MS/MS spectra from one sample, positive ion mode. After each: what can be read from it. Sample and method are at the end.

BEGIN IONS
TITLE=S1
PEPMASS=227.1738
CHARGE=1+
72.044 52 C3H6NO+
86.096 637 C5H12N+
98.096 53 C6H12N+
113.034 20
114.091 126 C6H12NO+
154.159 160 C10H20N+ loss of C2H3NO2
182.153 149 C11H20NO+ loss of CH3NO
199.180 167 C11H23N2O+ loss of CO
227.175 999 C12H23N2O2+ precursor
END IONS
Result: The ion is C12H23N2O2+. Likely class: Carboxylic acids and derivatives. It comes off at 345 s.

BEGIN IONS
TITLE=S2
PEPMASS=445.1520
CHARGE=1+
351.144 88
367.121 124 C19H19N4O2S+ loss of C2H6O3
383.117 63 C19H19N4O3S+ loss of C2H6O2
387.111 56 C18H19N4O4S+ loss of C3H6O
399.112 42 C19H19N4O4S+ loss of C2H6O
411.112 70 C20H19N4O4S+ loss of CH6O
415.106 200 C19H19N4O5S+ loss of C2H6
429.122 175 C20H21N4O5S+ loss of CH4
445.153 999 C21H25N4O5S+ precursor
END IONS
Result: Ion C21H25N4O5S+, likely [M+H]+ of C21H24N4O5S; structure open. It comes off at 357 s.

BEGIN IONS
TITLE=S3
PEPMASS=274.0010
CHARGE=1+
164.015 53 C8H6NOS+
170.008 71 C7H8NS2+
181.001 112
184.995 178
195.988 46 C8H6NOS2+ loss of C2H6OS
198.004 145 C8H8NOS2+ loss of C2H4OS
207.988 78 C9H6NOS2+ loss of CH6OS
216.968 167
227.008 54
231.992 188 C8H10NOS3+ loss of C2H2O
240.968 600
255.992 783 C10H10NOS3+ loss of H2O
274.002 999 C10H12NO2S3+ precursor
END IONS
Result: C10H11NO2S3, [M+H]+: 7-hydroxy-5,8-bis(methylsulanyl)-4H-1,4-benzothiazin-3-one or an isomer (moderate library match). S(C)c1c(O)cc(SC)c2c1SCC(=O)N2. It comes off at 400 s.

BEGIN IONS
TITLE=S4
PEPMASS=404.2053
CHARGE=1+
91.054 75 C7H7+
105.070 391 C8H9+
119.049 999 C8H7O+
121.065 188 C8H9O+
147.065 112 C6H11O4+
283.118 89 C14H19O6+
387.183 51 C22H27O6+ loss of NH3
END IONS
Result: Ion C22H30NO6+, likely [M+NH4]+ of C22H26O6; structure open. It comes off at 550 s.
Candidates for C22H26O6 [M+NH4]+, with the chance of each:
Cc1ccc(C2OC3COC(c4ccc(C)cc4)OC3C(C(O)CO)O2)cc1 (0.44)
Cc1ccc(C2OCC(C(O)C(O)C3COC(c4ccc(C)cc4)O3)O2)cc1 (0.07)
Cc1ccc(C2OCC(C3OC(c4ccc(C)cc4)OC3C(O)CO)O2)cc1 (0.04)
Cc1cccc(C2OC3COC(c4cccc(C)c4)OC3C(C(O)CO)O2)c1 (0.03)
other (0.42)

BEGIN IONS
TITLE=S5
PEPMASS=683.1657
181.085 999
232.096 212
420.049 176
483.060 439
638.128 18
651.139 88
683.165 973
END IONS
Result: No confident match or formula. It comes off at 593 s.

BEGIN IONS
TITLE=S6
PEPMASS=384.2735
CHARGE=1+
81.069 110 C6H9+
90.054 351 C3H8NO2+
93.069 131 C7H9+
107.085 92 C8H11+
121.100 262 C9H13+
125.096 26
135.116 163 C10H15+
147.116 90 C11H15+
149.132 36
161.131 35
277.215 200 C18H29O2+
348.251 160 C21H34NO3+ loss of 2 H2O
366.262 999 C21H36NO4+ loss of H2O
384.273 112 C21H38NO5+ precursor
END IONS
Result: Ion C21H38NO5+, likely [M+H]+ of C21H37NO5; structure open. It comes off at 622 s.

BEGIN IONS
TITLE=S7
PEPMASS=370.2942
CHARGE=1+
69.070 32
72.044 81 C3H6NO+
81.069 128 C6H9+
83.085 76 C6H11+
90.054 999 C3H8NO2+
95.085 168 C7H11+
97.101 58 C7H13+
109.101 86 C8H13+
121.101 34
123.116 26
263.235 27
334.273 86 C21H36NO2+ loss of 2 H2O
352.283 475 C21H38NO3+ loss of H2O
370.294 856 C21H40NO4+ precursor
END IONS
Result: The ion is C21H40NO4+. It comes off at 635 s.

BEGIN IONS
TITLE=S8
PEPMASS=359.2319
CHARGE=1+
85.100 21 C6H13+ (*CCCCCC)
132.081 107 C9H10N+ (*Cc1c[nH]c2ccccc12)
146.059 477 C9H8NO+
159.091 531 C10H11N2+ tryptophan immonium
170.059 69 C11H8NO+
188.070 999 C11H10NO2+ (*C(Cc1c[nH]c2ccccc12)C(=O)O)
205.096 594 C11H13N2O2+ (*NC(Cc1c[nH]c2ccccc12)C(=O)O)
359.233 70 C21H31N2O3+ precursor
END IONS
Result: Level 2: C10:0 N-Acyl Tryptophan | C21H30N2O3 | [M+H]+ | CCCCCCCCCC(=O)NC(Cc1c[nH]c2ccccc12)C(=O)O. It comes off at 667 s.

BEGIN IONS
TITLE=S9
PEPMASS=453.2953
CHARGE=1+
70.028 576 C3H4NO+
81.069 18
90.055 356 C3H8NO2+
95.085 18
121.100 46 C9H13+
141.065 261 C6H9N2O2+
159.076 999 C6H11N2O3+
346.238 130 C21H32NO3+
364.248 400 C21H34NO4+ loss of C3H7NO2
435.285 117 C24H39N2O5+ loss of H2O
453.296 40 C24H41N2O6+ precursor
END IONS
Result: The ion is C24H41N2O6+. Likely class: Carboxylic acids and derivatives. It comes off at 674 s.

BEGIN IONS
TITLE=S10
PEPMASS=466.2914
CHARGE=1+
69.069 27
83.085 61 C6H11+
95.085 71 C7H11+
98.984 62 H4O4P+
109.101 37
121.101 46 C9H13+
135.116 33
155.010 36
216.062 70
294.279 154 C19H36NO+
325.273 999 C20H37O3+
405.240 72 C20H38O6P+ loss of C2H7NO
448.282 140 C22H43NO6P+ loss of H2O
466.293 314 C22H45NO7P+ precursor
END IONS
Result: LPE 17:1, C22H44NO7P, [M+H]+; lysophosphatidylethanolamine by its class-specific fragments. It comes off at 683 s.

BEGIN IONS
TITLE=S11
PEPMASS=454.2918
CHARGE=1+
85.101 52 C6H13+
98.984 39
155.011 29
282.279 120 C18H36NO+
313.273 999 C19H37O3+
436.281 167 C21H43NO6P+ loss of H2O
454.292 357 C21H45NO7P+ precursor
END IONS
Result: Fragments are those of a lysophosphatidylethanolamine. Mass fits LPE 16:0, C21H44NO7P, as [M+H]+. It comes off at 695 s.

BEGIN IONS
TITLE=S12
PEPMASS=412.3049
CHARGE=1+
72.044 73 C3H6NO+
81.070 177 C6H9+
83.085 82 C6H11+
90.054 766 C3H8NO2+
95.085 275 C7H11+
97.101 81 C7H13+
109.101 143 C8H13+
121.101 67 C9H13+
263.236 94 C18H31O+
323.258 86 C20H35O3+ loss of C3H7NO2
352.284 194 C21H38NO3+ loss of C2H4O2
370.294 160 C21H40NO4+ loss of C2H2O
394.294 374 C23H40NO4+ loss of H2O
412.305 999 C23H42NO5+ precursor
END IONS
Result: The ion is C23H42NO5+. Likely class: Carboxylic acids and derivatives. It comes off at 742 s.

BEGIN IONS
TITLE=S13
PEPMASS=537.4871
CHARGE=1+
81.069 101 C6H9+
83.085 137 C6H11+
95.085 133 C7H11+
97.100 156 C7H13+
109.100 90 C8H13+
111.116 80 C8H15+
121.100 129 C9H13+
135.116 165 C10H15+
139.111 89 C9H15O+
149.132 141 C11H17+
163.148 91 C12H19+
233.225 319 C17H29+
251.236 949 C17H31O+
269.246 999 C17H33O2+
END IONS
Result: The ion is C34H65O4+. Likely class: Fatty Acyls. It comes off at 932 s.

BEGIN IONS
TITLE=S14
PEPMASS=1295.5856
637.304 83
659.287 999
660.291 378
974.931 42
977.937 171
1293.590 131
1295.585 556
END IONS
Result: Unassigned. It comes off at 946 s.

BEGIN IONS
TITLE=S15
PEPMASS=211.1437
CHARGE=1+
86.096 253 C5H12N+
114.091 50 C6H12NO+ loss of C5H7NO
154.073 119
183.149 120 C10H19N2O+ loss of CO
211.144 999 C11H19N2O2+ precursor
END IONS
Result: Ion C11H19N2O2+, likely [M+H]+ of C11H18N2O2; structure open. Likely class: Carboxylic acids and derivatives. It comes off at 951 s.
Candidates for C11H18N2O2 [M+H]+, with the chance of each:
Cyclo(proline-leucine), CC(C)CC1NC(=O)C2CCCN2C1=O (0.44)
CCCCC1NC(=O)C2CCCN2C1=O (0.16)
other (0.40)

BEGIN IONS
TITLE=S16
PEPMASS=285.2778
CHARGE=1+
71.085 77 C5H11+
89.059 133
95.085 71 C7H11+
103.075 160 C5H11O2+
117.090 58 C6H13O2+
131.105 45 C7H15O2+
285.278 999 C18H37O2+ precursor
END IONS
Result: Ion C18H37O2+, likely [M+H]+ of C18H36O2; structure open. Likely class: Fatty Acyls. It comes off at 1039 s.
Candidates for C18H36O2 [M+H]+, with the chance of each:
stearic acid, CCCCCCCCCCCCCCCCCC(=O)O (0.30)
ethyl hexadecanoate, CCCCCCCCCCCCCCCC(=O)OCC (0.08)
Butyl myristate, CCCCCCCCCCCCCC(=O)OCCCC (0.03)
other (0.59)

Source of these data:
Organism: Burkholderia cenocepacia
MS platform: impact II
Extract: ethyl acetate liquid-liquid
Strain: C5424
Medium: LB
Time: 24 h
Dose: 30 uM
Data set: Burkholderia trimethoprim SCFM2vsLB
